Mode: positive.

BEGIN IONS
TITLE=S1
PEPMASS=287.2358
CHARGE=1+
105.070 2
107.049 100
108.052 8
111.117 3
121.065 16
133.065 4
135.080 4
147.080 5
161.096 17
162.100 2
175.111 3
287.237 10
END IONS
Ion formula C20H31O+; adduct and structure open. It comes off at 11.4 min.
Candidates for C20H30O [M+H]+, with the chance of each: 14-Isopropylpodocarpa-8,11,13-trien-13-ol, CC(C)c1c(O)ccc2c1CCC1C(C)(C)CCCC21C, p=15%; Ferruginol, CC(C)c1cc2c(cc1O)C1(C)CCCC(C)(C)C1CC2, p=5%; none of these, p=80%
Assigned peaks: 107.049 C7H7O+; 121.065 C8H9O+; 135.080 C9H11O+; 147.080 C10H11O+; 161.096 C11H13O+; 287.237 precursor

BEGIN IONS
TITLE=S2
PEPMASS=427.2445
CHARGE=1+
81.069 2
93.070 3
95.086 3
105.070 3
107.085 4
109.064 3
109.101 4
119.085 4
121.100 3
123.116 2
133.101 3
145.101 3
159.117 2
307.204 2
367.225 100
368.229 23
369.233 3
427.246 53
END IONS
Ion formula C24H36NaO5+; adduct and structure open. It comes off at 11.0 min.

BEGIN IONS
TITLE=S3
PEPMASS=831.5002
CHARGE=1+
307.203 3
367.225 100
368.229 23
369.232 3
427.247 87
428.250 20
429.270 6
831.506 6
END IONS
Ion formula C48H72NaO10+; adduct and structure open. Likely class: Prenol lipids. It comes off at 11.0 min.
Assigned peaks: 429.270 C19H41O10+; 831.506 precursor

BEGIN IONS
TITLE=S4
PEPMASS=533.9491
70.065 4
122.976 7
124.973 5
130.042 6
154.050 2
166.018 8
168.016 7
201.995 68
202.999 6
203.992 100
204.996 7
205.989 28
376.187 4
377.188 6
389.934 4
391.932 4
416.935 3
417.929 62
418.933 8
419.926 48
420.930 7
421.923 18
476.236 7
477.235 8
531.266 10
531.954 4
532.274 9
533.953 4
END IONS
No annotation. It comes off at 10.9 min.

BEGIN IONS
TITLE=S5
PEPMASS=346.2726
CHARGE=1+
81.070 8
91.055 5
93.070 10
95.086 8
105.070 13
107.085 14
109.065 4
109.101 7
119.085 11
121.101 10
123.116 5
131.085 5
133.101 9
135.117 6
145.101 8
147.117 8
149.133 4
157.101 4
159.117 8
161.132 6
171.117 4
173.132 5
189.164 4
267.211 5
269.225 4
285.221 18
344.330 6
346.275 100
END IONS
Ion formula C22H36NO2+; adduct and structure open. It comes off at 11.1 min.
Assigned peaks: 81.070 C6H9+; 91.055 C7H7+; 93.070 C7H9+; 95.086 C7H11+; 105.070 C8H9+; 107.085 C8H11+; 109.065 C7H9O+; 109.101 C8H13+; 119.085 C9H11+; 121.101 C9H13+; 123.116 C9H15+; 131.085 C10H11+; 133.101 C10H13+; 135.117 C10H15+; 145.101 C11H13+; 147.117 C11H15+; 149.133 C11H17+; 157.101 C12H13+; 159.117 C12H15+; 161.132 C12H17+; 171.117 C13H15+; 173.132 C13H17+; 189.164 C14H21+; 267.211 C20H27+ (loss of C2H9NO2); 269.225 C20H29+ (loss of C2H7NO2); 285.221 C20H29O+ (loss of C2H7NO); 346.275 precursor

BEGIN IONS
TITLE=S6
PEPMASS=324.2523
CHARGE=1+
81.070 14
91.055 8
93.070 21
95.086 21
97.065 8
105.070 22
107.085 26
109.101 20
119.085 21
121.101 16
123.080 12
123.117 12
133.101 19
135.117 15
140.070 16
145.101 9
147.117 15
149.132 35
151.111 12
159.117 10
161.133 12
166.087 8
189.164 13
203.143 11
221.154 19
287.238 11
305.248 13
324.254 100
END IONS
Ion formula C19H34NO3+; adduct and structure open. It comes off at 11.1 min.
Assigned peaks: 81.070 C6H9+; 91.055 C7H7+; 93.070 C7H9+; 95.086 C7H11+; 97.065 C6H9O+; 105.070 C8H9+; 107.085 C8H11+; 109.101 C8H13+; 119.085 C9H11+; 121.101 C9H13+; 123.080 C8H11O+; 123.117 C9H15+; 133.101 C10H13+; 135.117 C10H15+; 140.070 C7H10NO2+; 145.101 C11H13+; 147.117 C11H15+; 149.132 C11H17+; 151.111 C10H15O+; 159.117 C12H15+; 161.133 C12H17+; 166.087 C9H12NO2+; 189.164 C14H21+; 221.154 C14H21O2+; 324.254 precursor

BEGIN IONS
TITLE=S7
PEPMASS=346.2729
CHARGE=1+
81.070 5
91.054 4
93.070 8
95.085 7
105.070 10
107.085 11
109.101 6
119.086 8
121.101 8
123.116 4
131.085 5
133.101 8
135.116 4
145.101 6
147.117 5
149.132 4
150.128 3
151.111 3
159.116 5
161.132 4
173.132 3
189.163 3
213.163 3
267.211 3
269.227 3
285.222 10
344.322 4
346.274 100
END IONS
Ion formula C22H36NO2+; adduct and structure open. It comes off at 11.1 min.
Assigned peaks: 81.070 C6H9+; 91.054 C7H7+; 93.070 C7H9+; 95.085 C7H11+; 105.070 C8H9+; 107.085 C8H11+; 109.101 C8H13+; 119.086 C9H11+; 121.101 C9H13+; 123.116 C9H15+; 131.085 C10H11+; 133.101 C10H13+; 135.116 C10H15+; 145.101 C11H13+; 147.117 C11H15+; 149.132 C11H17+; 150.128 C10H16N+; 151.111 C10H15O+; 159.116 C12H15+; 161.132 C12H17+; 173.132 C13H17+; 189.163 C14H21+; 213.163 C16H21+; 267.211 C20H27+ (loss of C2H9NO2); 269.227 C20H29+ (loss of C2H7NO2); 285.222 C20H29O+ (loss of C2H7NO); 346.274 precursor

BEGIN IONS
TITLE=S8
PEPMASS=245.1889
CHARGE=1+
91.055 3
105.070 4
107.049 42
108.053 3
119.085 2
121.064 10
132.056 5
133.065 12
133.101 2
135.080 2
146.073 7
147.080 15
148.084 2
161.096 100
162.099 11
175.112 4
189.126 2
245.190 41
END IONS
Ion formula C17H25O+; adduct and structure open. It comes off at 11.2 min.
Assigned peaks: 105.070 C8H9+; 107.049 C7H7O+; 121.064 C8H9O+; 133.065 C9H9O+; 147.080 C10H11O+ (loss of C7H14); 161.096 C11H13O+ (loss of C6H12); 245.190 precursor

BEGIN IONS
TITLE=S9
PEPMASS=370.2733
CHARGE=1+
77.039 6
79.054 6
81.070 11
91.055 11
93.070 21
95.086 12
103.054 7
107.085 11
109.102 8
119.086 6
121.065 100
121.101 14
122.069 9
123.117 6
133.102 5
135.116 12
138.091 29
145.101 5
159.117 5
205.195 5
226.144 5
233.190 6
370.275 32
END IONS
Likely formula C24H35NO2 ([M+H]+, ion C24H36NO2+). Likely class: Phenols. It comes off at 11.1 min.
Assigned peaks: 77.039 C6H5+; 79.054 C6H7+; 81.070 C6H9+; 91.055 C7H7+; 93.070 C7H9+; 95.086 C7H11+; 103.054 C8H7+; 107.085 C8H11+; 109.102 C8H13+; 119.086 C9H11+; 121.065 C8H9O+; 121.101 C9H13+; 123.117 C9H15+; 133.102 C10H13+; 135.116 C10H15+; 138.091 C8H12NO+; 145.101 C11H13+; 159.117 C12H15+; 205.195 C15H25+; 233.190 C16H25O+; 370.275 precursor

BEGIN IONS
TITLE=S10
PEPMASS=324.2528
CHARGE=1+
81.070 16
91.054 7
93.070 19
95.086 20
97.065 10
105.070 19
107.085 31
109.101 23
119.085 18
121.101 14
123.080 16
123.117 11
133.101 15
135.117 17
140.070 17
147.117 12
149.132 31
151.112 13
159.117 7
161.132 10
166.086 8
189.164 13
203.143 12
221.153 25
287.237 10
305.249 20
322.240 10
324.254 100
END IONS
Ion formula C19H34NO3+; adduct and structure open. It comes off at 11.2 min.
Assigned peaks: 81.070 C6H9+; 91.054 C7H7+; 93.070 C7H9+; 95.086 C7H11+; 97.065 C6H9O+; 105.070 C8H9+; 107.085 C8H11+; 109.101 C8H13+; 119.085 C9H11+; 121.101 C9H13+; 123.080 C8H11O+; 123.117 C9H15+; 133.101 C10H13+; 135.117 C10H15+; 140.070 C7H10NO2+; 147.117 C11H15+; 149.132 C11H17+; 159.117 C12H15+; 161.132 C12H17+; 166.086 C9H12NO2+; 189.164 C14H21+; 221.153 C14H21O2+; 324.254 precursor

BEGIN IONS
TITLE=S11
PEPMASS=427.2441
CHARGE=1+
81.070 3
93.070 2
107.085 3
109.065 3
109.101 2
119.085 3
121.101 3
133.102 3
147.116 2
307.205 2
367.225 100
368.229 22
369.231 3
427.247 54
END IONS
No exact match. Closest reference: 6-acetyloxy-7-ethenyl-1,4a,7-trimethyl-3,4,4b,5,6,8,10,10a-octahydro-2H-phenanthrene-1-carboxylic acid, C=CC1(C)CC2=CCC3C(C)(C(=O)O)CCCC3(C)C2CC1OC(C)=O ([M+Na]+ 383.2193), shifted by +44.0262 (+C2H4O). Ion C24H36NaO5+, neutral C24H36O5. The link is tentative. It comes off at 10.9 min.
Assigned peaks: 81.070 C6H9+; 93.070 C7H9+; 107.085 C8H11+; 109.101 C8H13+; 119.085 C9H11+; 121.101 C9H13+; 133.102 C10H13+; 147.116 C11H15+; 427.247 precursor

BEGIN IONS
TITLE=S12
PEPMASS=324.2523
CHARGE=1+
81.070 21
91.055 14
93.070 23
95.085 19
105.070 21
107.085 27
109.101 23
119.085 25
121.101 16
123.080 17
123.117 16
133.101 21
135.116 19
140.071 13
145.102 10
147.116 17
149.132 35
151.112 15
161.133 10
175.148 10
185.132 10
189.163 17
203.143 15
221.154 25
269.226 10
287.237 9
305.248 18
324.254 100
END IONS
Ion formula C19H34NO3+; adduct and structure open. It comes off at 11.1 min.
Assigned peaks: 81.070 C6H9+; 91.055 C7H7+; 93.070 C7H9+; 95.085 C7H11+; 105.070 C8H9+; 107.085 C8H11+; 109.101 C8H13+; 119.085 C9H11+; 121.101 C9H13+; 123.080 C8H11O+; 123.117 C9H15+; 133.101 C10H13+; 135.116 C10H15+; 140.071 C7H10NO2+; 145.102 C11H13+; 147.116 C11H15+; 149.132 C11H17+; 151.112 C10H15O+; 161.133 C12H17+; 175.148 C13H19+; 189.163 C14H21+; 221.154 C14H21O2+; 324.254 precursor

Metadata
Organism or sample type: Callyspongia (sponge)
Preparation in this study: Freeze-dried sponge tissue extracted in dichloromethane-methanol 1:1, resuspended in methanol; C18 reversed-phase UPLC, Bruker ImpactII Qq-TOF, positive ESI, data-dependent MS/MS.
Setting: Solomon Islands
Extract: dichloromethane-methanol (1:1)
Method: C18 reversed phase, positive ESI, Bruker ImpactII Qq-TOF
Material: frozen sponge tissue
Title: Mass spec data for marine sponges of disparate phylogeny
